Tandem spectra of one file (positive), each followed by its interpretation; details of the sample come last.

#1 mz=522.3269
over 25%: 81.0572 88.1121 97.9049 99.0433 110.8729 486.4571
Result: Not annotated. RT = 419 s Collision energy 30.

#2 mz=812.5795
over 25%: 184.0732 [C5H15NO4P+] | 5 to 25%: 812.5770 [precursor] | up to 5%: 86.0965 124.9994 146.9821 184.0519 185.0765 629.4600
Result: Tentative composition C45H83NO9P+. RT = 424 s Collision energy 30.

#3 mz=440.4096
over 25%: 340.3208 [C21H42NO2+] 440.4094 [precursor] | 5 to 25%: 62.0599 [C2H8NO+] 283.2631 [C18H35O2+] 300.2896 [C18H38NO2+] | up to 5%: 85.0648 102.0912 [C5H12NO+] 123.1168 [C9H15+] 341.3233 384.3473
Result: Ion C27H54NO3+, likely [M+H]+ of C27H53NO3; structure open. Class: Fatty Acyls. RT = 429 s Collision energy 30.
Chance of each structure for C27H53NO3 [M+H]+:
- CCCCCCCCCCCCCCCC(=O)OCCN1C(C)(C)CC(O)CC1(C)C (in silico), p=0.20
- something else, p=0.80

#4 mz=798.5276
over 25%: 184.0732 [C5H15NO4P+] | 5 to 25%: 166.1602 202.1098 325.2749 [C23H35N+•] 609.4834 [C33H70O7P+] | up to 5%: 97.0647 [C6H9O+] 123.1172 [C9H15+] 185.0762 370.3820
Result: The ion is C43H77NO10P+. Class: Glycerophospholipids. RT = 437 s Collision energy 30.

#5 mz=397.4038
over 25%: 69.0699 [C5H9+] 81.0696 [C6H9+] 83.0854 [C6H11+] 95.0852 [C7H11+] 97.1007 [C7H13+] 109.1009 [C8H13+] 123.1165 [C9H15+] | 5 to 25%: 57.0698 [C4H9+] 71.0853 [C5H11+] 85.1014 [C6H13+] 111.1167 [C8H15+] 137.1322 [C10H17+] 151.1482 [C11H19+] 361.3817 [C26H49+]
Result: The ion is C26H53O2+. Class: Fatty Acyls. RT = 437 s Collision energy 30.

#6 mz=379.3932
over 25%: 57.0700 [C4H9+] 69.0698 [C5H9+] 81.0697 [C6H9+] 83.0855 [C6H11+] 95.0852 [C7H11+] 97.1009 [C7H13+] 109.1010 [C8H13+] 111.1169 [C8H15+] 123.1171 [C9H15+] 137.1333 | 5 to 25%: 71.0854 [C5H11+] 85.1014 [C6H13+] 125.1327 [C9H17+] 361.3821 [C26H49+]
Result: The ion is C26H51O+. RT = 438 s Collision energy 30.

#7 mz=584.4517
over 25%: 340.3209 [C21H42NO2+] 584.4520 [precursor] | 5 to 25%: 102.0910 [C5H12NO+] 123.1165 [C9H15+] 133.0857 145.0496 [C6H9O4+] 283.2624 [C18H35O2+] 366.3366 [C23H44NO2+] | up to 5%: 80.9527 81.0700 88.1114 89.0595 341.3233 348.2547
Result: The ion is C33H62NO7+. Class: Fatty Acyls. RT = 438 s Collision energy 30.

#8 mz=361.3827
over 25%: 57.0337 61.0238 81.0697 [C6H9+] 83.0855 [C6H11+] 93.8703 95.0854 [C7H11+] 97.0648 97.1010 [C7H13+] 99.0439 109.1011 [C8H13+] 123.1167 [C9H15+] 256.1874 361.3789 [precursor] | 5 to 25%: 90.9405
Result: The ion is C26H49+. RT = 442 s Collision energy 30.

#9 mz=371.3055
over 25%: 133.0760 [C8H9N2+] | up to 5%: 88.1119
Result: Ion C24H39N2O+, likely [M+H]+ of C24H38N2O; structure open. RT = 445 s Collision energy 30.

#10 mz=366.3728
over 25%: 284.2946 [C18H38NO+] 366.3728 [precursor] | 5 to 25%: 57.0085 97.0653 [C6H9O+] 123.0801 [C8H11O+] 147.1692
Result: The ion is C24H48NO+. RT = 448 s Collision energy 30.

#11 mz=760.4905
over 25%: 85.1011 [C6H13+] 91.0542 [C7H7+] 93.0699 [C7H9+] 107.0855 [C8H11+] 293.2124 [C21H27N+•] 335.2578 [C21H35O3+] 619.4637 | 5 to 25%: 95.0853 [C7H11+] 119.0853 [C9H11+] 121.1012 [C9H13+] 131.0858 [C10H11+] 135.1174 [C10H15+] 163.1493 184.0724 [C5H15NO4P+]
Result: The ion is C43H71NO8P+. Class: Glycerophospholipids. RT = 449 s Collision energy 30.

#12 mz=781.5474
over 25%: 184.0730 [C5H15NO4P+] 185.0766 | 5 to 25%: 186.0770 | up to 5%: 86.0966 199.9136 487.2856 632.1672 641.4528
Result: The ion is C43H78N2O8P+. Another ion of the same compound would help confirm this. RT = 452 s Collision energy 30.

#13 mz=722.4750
over 25%: 297.2424 [C18H33O3+] 581.4549 [C38H61O4+] | 5 to 25%: 95.0858 [C7H11+] 107.0859 [C8H11+] 119.0856 [C9H11+] 184.0744 582.4484
Result: The ion is C40H69NO8P+. Class: Glycerophospholipids. RT = 452 s Collision energy 30.

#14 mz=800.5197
over 25%: 146.9817 [C2H5NaO4P+] 184.0733 617.4539 | 5 to 25%: 86.0962 [C5H12N+] 595.4732 618.4574 741.4480 800.5252 [precursor] | up to 5%: 184.0520 184.0945 311.2578 487.2234 617.3221 742.4467
Result: The ion is C44H76NNaO8P+. Class: Glycerophospholipids. RT = 456 s Collision energy 30.

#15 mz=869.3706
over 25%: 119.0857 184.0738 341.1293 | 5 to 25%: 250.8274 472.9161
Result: Unknown. RT = 463 s Collision energy 30.

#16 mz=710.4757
over 25%: 285.2433 569.4563 [C37H61O4+] | 5 to 25%: 79.0537 [C6H7+] 81.0700 [C6H9+] 93.0695 [C7H9+] 95.0853 [C7H11+] 105.0703 [C8H9+] 119.0854 [C9H11+] 145.1021 211.2053 [C14H27O+] 495.1316 570.4576
Result: Level 3: PE 34:5 | C39H68NO8P | [M+H]+. RT = 476 s Collision energy 30.

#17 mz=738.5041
over 25%: 86.0965 [C5H12N+] 146.9814 [C2H5NaO4P+] 533.4562 [C34H61O4+] 555.4428 738.5107 [precursor] | 5 to 25%: 303.8283 528.6298 556.1176 679.4373
Result: Tentative composition C39H74NNaO8P+. RT = 485 s Collision energy 30.

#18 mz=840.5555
over 25%: 184.0730 [C5H15NO4P+] 624.5085 | 5 to 25%: 102.0548 [C4H8NO2+] 131.9319 623.4967
Result: Precursor ion composition C49H79NO8P+; no structure assigned. RT = 489 s Collision energy 30.

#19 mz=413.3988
over 25%: 57.0698 [C4H9+] 69.0697 [C5H9+] 71.0854 [C5H11+] 83.0854 [C6H11+] 85.1010 [C6H13+] 97.1009 [C7H13+] 111.1165 [C8H15+] 125.1321 [C9H17+] 301.1408 | 5 to 25%: 55.0540 [C4H7+] 59.0602 61.0284 [C2H5O2+] 88.1118 312.7543
Result: Ion C26H53O3+, likely [M+H]+ of C26H52O3; structure open. RT = 499 s Collision energy 30.

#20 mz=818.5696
over 25%: 184.0731 [C5H15NO4P+] | up to 5%: 86.0965 [C5H12N+] 124.9996
Result: The ion is C47H81NO8P+. Class: Glycerophospholipids. RT = 504 s Collision energy 30.

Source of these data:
Sample origin: Caenorhabditis elegans
Instrument: Thermo Orbitrap ID-X Tribrid
Sample: time: day 1 adult; genotype: osm-8(dr170) mutant; medium: NGM plates with OP50, 51 mM NaCl; material: whole worms (day 1 adults); method: positive mode lipidomics, C18; sample source: C.Elegans tissue
Title: Soma to neuron communication links stress adaptation to stress avoidance behavior
